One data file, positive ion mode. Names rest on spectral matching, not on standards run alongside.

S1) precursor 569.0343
mz = 92.0484, intensity = 17, annotation = C6H6N+
mz = 108.0439, intensity = 23, annotation = C6H6NO+
mz = 130.0159, intensity = 5
mz = 156.0106, intensity = 100
mz = 157.0146, intensity = 6
mz = 285.0207, intensity = 88
mz = 286.0241, intensity = 9
mz = 287.0184, intensity = 23
Assignment: Ion formula C20H19Cl2N8O4S2+; adduct and structure open. (p = 1.00). RT 3.0 min.

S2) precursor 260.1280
mz = 156.0806, intensity = 4, annotation = C11H10N+
mz = 170.0592, intensity = 8, annotation = C11H8NO+
mz = 172.1113, intensity = 11, annotation = C12H14N+
mz = 184.0751, intensity = 25, annotation = C12H10NO+
mz = 185.0816, intensity = 11
mz = 198.0899, intensity = 14
mz = 199.0961, intensity = 13
mz = 200.0690, intensity = 8
mz = 200.1058, intensity = 18, annotation = C13H14NO+
mz = 228.1018, intensity = 100, annotation = C14H14NO2+
mz = 229.1064, intensity = 17
Assignment: C15H18NO3+; most likely C15H17NO3 as [M+H]+. No structure assigned. (p = 0.91). RT 2.8 min.

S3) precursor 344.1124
mz = 105.0334, intensity = 14, annotation = C7H5O+
mz = 154.0662, intensity = 5, annotation = C11H8N+
mz = 163.0751, intensity = 44, annotation = C10H11O2+
mz = 164.0779, intensity = 5
mz = 170.0548, intensity = 4
mz = 171.0657, intensity = 13, annotation = C8H11O4+
mz = 199.0612, intensity = 5, annotation = C9H11O5+
mz = 214.0477, intensity = 5
mz = 214.0920, intensity = 5
mz = 256.0605, intensity = 9, annotation = C14H10NO4+
mz = 298.0708, intensity = 100, annotation = C16H12NO5+
mz = 299.0749, intensity = 10
mz = 316.0819, intensity = 67, annotation = C16H14NO6+
mz = 317.0842, intensity = 6
Assignment: C18H18NO6+; most likely C18H17NO6 as [M+H]+. No structure assigned. (p = 0.94). RT 3.2 min.

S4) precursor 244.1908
mz = 76.9265, intensity = 8
mz = 81.0316, intensity = 9
mz = 83.0842, intensity = 11
mz = 84.9516, intensity = 7
mz = 85.0535, intensity = 10
mz = 86.0618, intensity = 10
mz = 104.9565, intensity = 8
mz = 111.0822, intensity = 9
mz = 114.9521, intensity = 9
mz = 124.1150, intensity = 7
mz = 159.9661, intensity = 8
mz = 160.0539, intensity = 8
mz = 162.0035, intensity = 7
mz = 163.1541, intensity = 8
mz = 165.0931, intensity = 7
mz = 169.0248, intensity = 10
mz = 173.0154, intensity = 8
mz = 179.1287, intensity = 9
mz = 179.1541, intensity = 7
mz = 180.1763, intensity = 25, annotation = C12H22N+
mz = 184.0011, intensity = 7
mz = 185.0974, intensity = 8
mz = 197.0187, intensity = 8
mz = 198.1821, intensity = 8
mz = 212.0597, intensity = 9
mz = 216.1310, intensity = 7
mz = 226.1817, intensity = 100, annotation = C13H24NO2+
mz = 227.1666, intensity = 16
Assignment: C13H26NO3+; most likely C13H25NO3 as [M+H]+. No structure assigned. (p = 0.92). RT 3.5 min.
Structure candidates for C13H25NO3 [M+H]+, most likely first: N-Undecanoylglycine, CCCCCCCCCCC(=O)NCC(=O)O 0.32; none of these 0.68

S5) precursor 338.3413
mz = 81.0698, intensity = 10, annotation = C6H9+
mz = 83.0846, intensity = 22, annotation = C6H11+
mz = 85.1012, intensity = 8, annotation = C6H13+
mz = 95.0845, intensity = 16, annotation = C7H11+
mz = 97.0644, intensity = 7, annotation = C6H9O+
mz = 97.1004, intensity = 24, annotation = C7H13+
mz = 100.0741, intensity = 7
mz = 111.0798, intensity = 9, annotation = C7H11O+
mz = 111.1160, intensity = 16, annotation = C8H15+
mz = 114.0915, intensity = 7, annotation = C6H12NO+
mz = 121.1009, intensity = 8, annotation = C9H13+
mz = 123.1165, intensity = 7, annotation = C9H15+
mz = 125.0963, intensity = 7, annotation = C8H13O+
mz = 125.1311, intensity = 8
mz = 128.1068, intensity = 9, annotation = C7H14NO+
mz = 135.1160, intensity = 11, annotation = C10H15+
mz = 137.1313, intensity = 5
mz = 149.1329, intensity = 10, annotation = C11H17+
mz = 156.1378, intensity = 8, annotation = C9H18NO+
mz = 163.1486, intensity = 8, annotation = C12H19+
mz = 170.1549, intensity = 7, annotation = C10H20NO+
mz = 240.2327, intensity = 7, annotation = C15H30NO+
mz = 254.2469, intensity = 5, annotation = C16H32NO+
mz = 268.2659, intensity = 5, annotation = C17H34NO+
mz = 303.3060, intensity = 32, annotation = C22H39+
mz = 304.3053, intensity = 7
mz = 321.3168, intensity = 30, annotation = C22H41O+
mz = 338.3426, intensity = 100, annotation = C22H44NO+ (precursor)
Assignment: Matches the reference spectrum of FA 22:1 amide: C22H43NO, ion [M+H]+. RT 8.1 min.

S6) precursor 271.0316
mz = 92.0483, intensity = 28
mz = 108.0435, intensity = 35
mz = 116.0276, intensity = 7, annotation = C3H6N3S+
mz = 156.0111, intensity = 100, annotation = C6H6NO2S+ (*S(=O)(=O)c1ccc(N)cc1)
mz = 157.0139, intensity = 9
mz = 158.0075, intensity = 5
mz = 271.0310, intensity = 21, annotation = C9H11N4O2S2+ (precursor)
Assignment: Putatively sulfamethizole (C9H10N4O2S2, [M+H]+): Cc1nnc(NS(=O)(=O)c2ccc(N)cc2)s1. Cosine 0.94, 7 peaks. RT 2.9 min.

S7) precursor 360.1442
mz = 154.0647, intensity = 5, annotation = C11H8N+
mz = 163.0749, intensity = 6, annotation = C10H11O2+
mz = 182.0588, intensity = 63, annotation = C9H10O4+•
mz = 194.0576, intensity = 9
mz = 210.0536, intensity = 22, annotation = C10H10O5+•
mz = 210.0893, intensity = 18, annotation = C11H14O4+•
mz = 211.0553, intensity = 4
mz = 211.0948, intensity = 7
mz = 212.1051, intensity = 12, annotation = C11H16O4+•
mz = 228.1018, intensity = 4, annotation = C14H14NO2+
mz = 238.0862, intensity = 100, annotation = C15H12NO2+
mz = 239.0885, intensity = 15
mz = 256.0977, intensity = 13, annotation = C15H14NO3+
mz = 282.0774, intensity = 15, annotation = C16H12NO4+
mz = 284.1277, intensity = 65, annotation = C17H18NO3+
mz = 285.1320, intensity = 7
mz = 310.1091, intensity = 7, annotation = C18H16NO4+
mz = 316.1512, intensity = 14
mz = 317.1557, intensity = 5
mz = 328.1224, intensity = 8
mz = 358.1292, intensity = 6
mz = 360.1433, intensity = 13, annotation = C19H22NO6+ (precursor)
Assignment: C19H22NO6+; most likely C19H21NO6 as [M+H]+. No structure assigned. (p = 0.96). RT 2.8 min.

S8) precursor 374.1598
mz = 149.0590, intensity = 4, annotation = C9H9O2+
mz = 168.0804, intensity = 6, annotation = C12H10N+
mz = 180.0804, intensity = 4, annotation = C13H10N+
mz = 181.0886, intensity = 4
mz = 182.0592, intensity = 19, annotation = C12H8NO+
mz = 210.0540, intensity = 11, annotation = C13H8NO2+
mz = 210.0889, intensity = 14, annotation = C11H14O4+•
mz = 214.0875, intensity = 4, annotation = C13H12NO2+
mz = 228.1022, intensity = 15, annotation = C14H14NO2+
mz = 236.0700, intensity = 12, annotation = C12H12O5+•
mz = 238.0866, intensity = 19, annotation = C15H12NO2+
mz = 268.0609, intensity = 8
mz = 282.0767, intensity = 23
mz = 296.0915, intensity = 100, annotation = C17H14NO4+
mz = 297.0945, intensity = 17
mz = 310.1081, intensity = 53, annotation = C18H16NO4+
mz = 311.1060, intensity = 9
mz = 328.1195, intensity = 6, annotation = C18H18NO5+
mz = 342.1347, intensity = 54, annotation = C19H20NO5+
mz = 343.1349, intensity = 10
mz = 374.1599, intensity = 79, annotation = C20H24NO6+ (precursor)
Assignment: C20H24NO6+; most likely C20H23NO6 as [M+H]+. No structure assigned. (p = 0.90). RT 2.9 min.

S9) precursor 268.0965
mz = 129.0673, intensity = 3
mz = 154.0663, intensity = 5, annotation = C11H8N+
mz = 156.0811, intensity = 6, annotation = C11H10N+
mz = 168.0806, intensity = 2, annotation = C12H10N+
mz = 183.1015, intensity = 2
mz = 184.1118, intensity = 53, annotation = C13H14N+
mz = 185.1119, intensity = 8
mz = 212.1064, intensity = 30, annotation = C14H14NO+
mz = 213.1064, intensity = 3
mz = 268.0966, intensity = 100, annotation = C16H14NO3+ (precursor)
Assignment: Ion formula C16H14NO3+; adduct and structure open. (p = 0.99). RT 4.0 min.
Structure candidates for C16H15NO4 [M+H-H2O]+, most likely first: Coumarin 343, O=C(O)c1cc2cc3c4c(c2oc1=O)CCCN4CCC3 0.30; none of these 0.70

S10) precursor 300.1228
mz = 184.1114, intensity = 40, annotation = C13H14N+
mz = 185.1148, intensity = 4
mz = 212.1057, intensity = 21, annotation = C14H14NO+
mz = 268.0968, intensity = 100, annotation = C16H14NO3+
mz = 269.1002, intensity = 19
mz = 286.1064, intensity = 7, annotation = C16H16NO4+
Assignment: C17H18NO4+; most likely C17H17NO4 as [M+H]+. No structure assigned. (p = 0.99). RT 3.9 min.
Structure candidates for C17H17NO4 [M+H]+, most likely first: COC(=O)c1cc2cc3c4c(c2oc1=O)CCCN4CCC3 (in silico) 0.20; none of these 0.80

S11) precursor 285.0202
mz = 92.0487, intensity = 25, annotation = C6H6N+
mz = 108.0438, intensity = 29, annotation = C6H6NO+
mz = 130.0159, intensity = 5, annotation = C4H5ClN3+
mz = 156.0109, intensity = 100, annotation = C6H6NO2S+
mz = 157.0131, intensity = 8
mz = 238.0875, intensity = 6
mz = 285.0220, intensity = 15, annotation = C10H10ClN4O2S+ (precursor)
Assignment: Level 2: Sulfachloropyridazine | C10H9ClN4O2S | [M+H]+ | Nc1ccc(S(=O)(=O)Nc2ccc(Cl)nn2)cc1 Ambiguous: Sulfaclozine (Nc1ccc(S(=O)(=O)Nc2cncc(Cl)n2)cc1) fits too. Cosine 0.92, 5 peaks. RT 2.9 min.

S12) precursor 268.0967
mz = 128.0607, intensity = 3
mz = 156.0796, intensity = 6
mz = 167.0727, intensity = 4
mz = 168.0791, intensity = 5
mz = 182.0962, intensity = 3, annotation = C13H12N+
mz = 184.1115, intensity = 62, annotation = C13H14N+
mz = 185.1154, intensity = 5
mz = 212.1067, intensity = 33, annotation = C14H14NO+
mz = 213.1096, intensity = 5
mz = 268.0973, intensity = 100, annotation = C16H14NO3+ (precursor)
Assignment: Ion formula C16H14NO3+; adduct and structure open. (p = 0.99). RT 4.3 min.
Structure candidates for C16H15NO4 [M+H-H2O]+, most likely first: Coumarin 343, O=C(O)c1cc2cc3c4c(c2oc1=O)CCCN4CCC3 0.30; none of these 0.70

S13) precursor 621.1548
mz = 108.0435, intensity = 7
mz = 156.0110, intensity = 22, annotation = C6H6NO2S+
mz = 156.0765, intensity = 30, annotation = C6H10N3O2+
mz = 218.0230, intensity = 5
mz = 245.1018, intensity = 8
mz = 311.0807, intensity = 100
mz = 312.0840, intensity = 15
mz = 313.0786, intensity = 5
Assignment: Ion formula C24H29N8O8S2+; adduct and structure open. Class: Benzene and substituted derivatives. (p = 0.98). RT 3.2 min.

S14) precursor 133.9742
mz = 92.0043, intensity = 9
mz = 94.8982, intensity = 6
mz = 110.0007, intensity = 11
mz = 115.9627, intensity = 100, annotation = C3H2NS2+
mz = 116.9727, intensity = 10
mz = 117.9582, intensity = 11
mz = 133.9761, intensity = 15
Assignment: C3H4NOS2+; most likely C3H3NOS2 as [M+H]+. No structure assigned. (p = 0.91). RT 7.6 min.
Structure candidates for C3H3NOS2 [M+H]+, most likely first: 2-hydroxysulfanyl-1,3-thiazole, OSc1nccs1 0.22; N-(1,3-dithiol-2-ylidene)hydroxylamine, ON=c1sccs1 0.18; N-(dithiol-3-ylidene)hydroxylamine, ON=c1ccss1 0.03; none of these 0.57

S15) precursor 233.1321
mz = 79.0543, intensity = 3, annotation = C6H7+
mz = 91.0532, intensity = 35, annotation = C7H7+
mz = 105.0686, intensity = 14
mz = 106.0710, intensity = 3
mz = 115.0522, intensity = 6
mz = 117.0681, intensity = 21
mz = 118.0736, intensity = 4
mz = 128.0615, intensity = 3
mz = 129.0695, intensity = 7, annotation = C10H9+
mz = 141.0682, intensity = 4
mz = 142.0742, intensity = 4
mz = 165.0701, intensity = 5, annotation = C13H9+
mz = 178.0773, intensity = 17, annotation = C14H10+•
mz = 179.0848, intensity = 4, annotation = C14H11+
mz = 189.0689, intensity = 12, annotation = C15H9+
mz = 190.0762, intensity = 15
mz = 191.0853, intensity = 30, annotation = C15H11+
mz = 192.0907, intensity = 9
mz = 202.0773, intensity = 31
mz = 203.0854, intensity = 29, annotation = C16H11+
mz = 204.0909, intensity = 26
mz = 205.1000, intensity = 17, annotation = C16H13+
mz = 206.1070, intensity = 4
mz = 215.0856, intensity = 6
mz = 216.0948, intensity = 6
mz = 217.1010, intensity = 17, annotation = C17H13+
mz = 218.1078, intensity = 26, annotation = C17H14+•
mz = 233.1333, intensity = 100, annotation = C18H17+ (precursor)
Assignment: Ion formula C18H17+; adduct and structure open. (p = 1.00). RT 3.4 min.

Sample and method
MS platform: maXis
Preparation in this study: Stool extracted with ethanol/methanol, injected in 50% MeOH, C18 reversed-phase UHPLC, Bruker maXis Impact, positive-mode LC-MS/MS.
Run type: pooled QC
Dataset: CMI - UVA Fecal Metabolomics 10.11.2018
Tags: CMI, GNPS, Fecal, Metabolomics
